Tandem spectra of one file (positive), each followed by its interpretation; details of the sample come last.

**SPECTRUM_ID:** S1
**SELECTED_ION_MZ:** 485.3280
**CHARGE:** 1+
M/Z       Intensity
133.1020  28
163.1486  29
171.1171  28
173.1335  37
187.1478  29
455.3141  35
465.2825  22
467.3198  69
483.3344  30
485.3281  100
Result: The ion is C30H45O5+. Estimated probability 0.95. Retention time: 5.1 min.
Fragment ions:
485.3281 C30H45O5+ precursor
467.3198 C30H43O4+
455.3141 C29H43O4+
187.1478 C14H19+
173.1335 C13H17+
171.1171 C13H15+
163.1486 C12H19+
133.1020 C10H13+

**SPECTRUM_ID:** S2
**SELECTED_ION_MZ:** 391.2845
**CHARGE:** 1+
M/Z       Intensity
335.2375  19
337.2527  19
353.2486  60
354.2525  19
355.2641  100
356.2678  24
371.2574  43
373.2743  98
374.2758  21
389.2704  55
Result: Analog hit: a known compound | CCC(CO)OC(=O)CCC(C)C1CCC2C3C(=O)CC4CC(O)CCC4(C)C3CC(O)C12C | [M+H]+ | delta -88.0524 | -C4H8O2. Ion C24H39O4+, neutral C24H38O4. The link is tentative. Retention time: 5.2 min.
Fragment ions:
373.2743 C24H37O3+
355.2641 C24H35O2+
337.2527 C24H33O+

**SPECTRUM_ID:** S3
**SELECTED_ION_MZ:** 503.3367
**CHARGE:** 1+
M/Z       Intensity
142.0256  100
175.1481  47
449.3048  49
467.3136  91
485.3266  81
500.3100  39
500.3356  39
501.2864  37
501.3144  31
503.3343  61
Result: The ion is C30H47O6+. Estimated probability 0.97. Retention time: 5.2 min.
Fragment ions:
503.3343 C30H47O6+ precursor
485.3266 C30H45O5+
467.3136 C30H43O4+
449.3048 C30H41O3+
175.1481 C13H19+

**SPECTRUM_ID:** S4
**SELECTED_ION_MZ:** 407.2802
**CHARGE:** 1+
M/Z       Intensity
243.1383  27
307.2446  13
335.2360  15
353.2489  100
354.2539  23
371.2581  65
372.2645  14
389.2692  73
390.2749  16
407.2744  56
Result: [M+H]+ of C24H38O5. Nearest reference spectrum 3-alpha-7-beta-12-keto, CC(CCC(=O)O)C1CCC2C3C(O)CC4CC(O)CCC4(C)C3CC(=O)C12C; the fit is partial, so an isomer is as likely. Retention time: 5.2 min.
Fragment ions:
389.2692 C24H37O4+
371.2581 C24H35O3+
353.2489 C24H33O2+
335.2360 C24H31O+
307.2446 C23H31+

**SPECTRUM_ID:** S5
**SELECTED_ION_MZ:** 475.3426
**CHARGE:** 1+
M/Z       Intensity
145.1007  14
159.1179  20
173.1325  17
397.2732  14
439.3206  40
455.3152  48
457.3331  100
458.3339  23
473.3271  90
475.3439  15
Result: The ion is C29H47O5+. Estimated probability 0.99. Retention time: 5.3 min.
Fragment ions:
475.3439 C29H47O5+ precursor
457.3331 C29H45O4+
439.3206 C29H43O3+
397.2732 C26H37O3+
173.1325 C13H17+
159.1179 C12H15+
145.1007 C11H13+

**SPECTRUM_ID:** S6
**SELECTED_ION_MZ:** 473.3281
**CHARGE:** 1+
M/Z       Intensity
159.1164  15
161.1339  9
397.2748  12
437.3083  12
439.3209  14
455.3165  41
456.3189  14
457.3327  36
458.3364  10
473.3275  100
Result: The ion is C29H45O5+. Estimated probability 0.98. Retention time: 5.4 min.
Fragment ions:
473.3275 C29H45O5+ precursor
455.3165 C29H43O4+
437.3083 C29H41O3+
397.2748 C26H37O3+
161.1339 C12H17+
159.1164 C12H15+

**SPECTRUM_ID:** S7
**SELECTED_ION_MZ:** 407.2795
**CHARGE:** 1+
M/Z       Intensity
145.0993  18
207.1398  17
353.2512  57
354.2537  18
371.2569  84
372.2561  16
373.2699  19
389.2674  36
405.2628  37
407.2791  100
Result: The ion is best explained as C24H39O5+. Retention time: 5.4 min.
Fragment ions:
407.2791 C24H39O5+ precursor
389.2674 C24H37O4+
371.2569 C24H35O3+
353.2512 C24H33O2+
207.1398 C13H19O2+

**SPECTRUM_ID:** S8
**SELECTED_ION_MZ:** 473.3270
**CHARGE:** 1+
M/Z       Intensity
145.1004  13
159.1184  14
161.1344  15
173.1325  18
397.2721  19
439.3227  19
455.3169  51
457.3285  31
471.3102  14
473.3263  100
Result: Tentative composition C29H45O5+. Estimated probability 0.76. Retention time: 5.4 min.
Fragment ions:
473.3263 C29H45O5+ precursor
455.3169 C29H43O4+
397.2721 C26H37O3+
173.1325 C13H17+
159.1184 C12H15+
145.1004 C11H13+

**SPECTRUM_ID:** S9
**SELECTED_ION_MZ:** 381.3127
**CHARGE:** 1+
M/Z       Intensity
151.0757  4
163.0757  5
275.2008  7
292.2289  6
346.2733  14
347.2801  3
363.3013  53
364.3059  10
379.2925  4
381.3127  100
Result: Tentative composition C22H41N2O3+. Estimated probability 0.82. Retention time: 5.5 min.
Fragment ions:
381.3127 C22H41N2O3+ precursor
363.3013 C22H39N2O2+
346.2733 C22H36NO2+
292.2289 C18H30NO2+
163.0757 C10H11O2+
151.0757 C9H11O2+

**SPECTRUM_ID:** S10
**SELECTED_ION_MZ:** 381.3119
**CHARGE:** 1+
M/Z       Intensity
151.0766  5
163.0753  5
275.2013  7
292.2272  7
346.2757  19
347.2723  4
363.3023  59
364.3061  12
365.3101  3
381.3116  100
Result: Tentative composition C22H41N2O3+. Estimated probability 0.82. Retention time: 5.5 min.
Fragment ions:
381.3116 C22H41N2O3+ precursor
363.3023 C22H39N2O2+
347.2723 C21H35N2O2+
346.2757 C22H36NO2+
292.2272 C18H30NO2+
163.0753 C10H11O2+
151.0766 C9H11O2+

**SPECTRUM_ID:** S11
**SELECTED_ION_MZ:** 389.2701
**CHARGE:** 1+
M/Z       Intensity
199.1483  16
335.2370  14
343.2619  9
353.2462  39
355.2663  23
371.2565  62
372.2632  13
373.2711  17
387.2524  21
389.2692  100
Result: The ion is C24H37O4+. Estimated probability 0.97. Retention time: 5.5 min.
Ranked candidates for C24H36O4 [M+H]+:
5% 3beta-Hydroxy-7-oxochol-5-en-24-oic Acid, CC(CCC(=O)O)C1CCC2C3C(=O)C=C4CC(O)CCC4(C)C3CCC12C
5% 3,6-Diketocholanic acid, CC(CCC(=O)O)C1CCC2C3CC(=O)C4CC(=O)CCC4(C)C3CCC12C
3% 3beta-Hydroxy-19-oxochol-5-en-24-oic Acid, CC(CCC(=O)O)C1CCC2C3CC=C4CC(O)CCC4(C=O)C3CCC12C
87% other
Fragment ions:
389.2692 C24H37O4+ precursor
371.2565 C24H35O3+
353.2462 C24H33O2+
343.2619 C23H35O2+
335.2370 C24H31O+
199.1483 C15H19+

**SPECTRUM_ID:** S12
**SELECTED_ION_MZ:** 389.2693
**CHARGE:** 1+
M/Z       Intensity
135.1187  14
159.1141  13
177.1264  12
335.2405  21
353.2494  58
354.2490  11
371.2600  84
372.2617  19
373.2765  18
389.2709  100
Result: The ion is C24H37O4+. Class: Steroids and steroid derivatives. Estimated probability 1.00. Retention time: 5.5 min.
Fragment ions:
389.2709 C24H37O4+ precursor
371.2600 C24H35O3+
353.2494 C24H33O2+
335.2405 C24H31O+
177.1264 C12H17O+

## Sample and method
Organism: Mus musculus
Mass spectrometer: maXis
Study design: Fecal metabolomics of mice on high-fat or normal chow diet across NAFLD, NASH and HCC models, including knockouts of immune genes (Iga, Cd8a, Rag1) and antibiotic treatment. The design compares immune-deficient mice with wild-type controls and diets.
Time: 6 months
Genotype: Cd8a knockout
Strain: C57Bl/6
Treatment: normal chow diet
Health: NASH, CD8KO
Antibiotics: none
Extract: ethanol-water (9:1)
Method: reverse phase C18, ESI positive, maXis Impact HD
Material: feces
Study: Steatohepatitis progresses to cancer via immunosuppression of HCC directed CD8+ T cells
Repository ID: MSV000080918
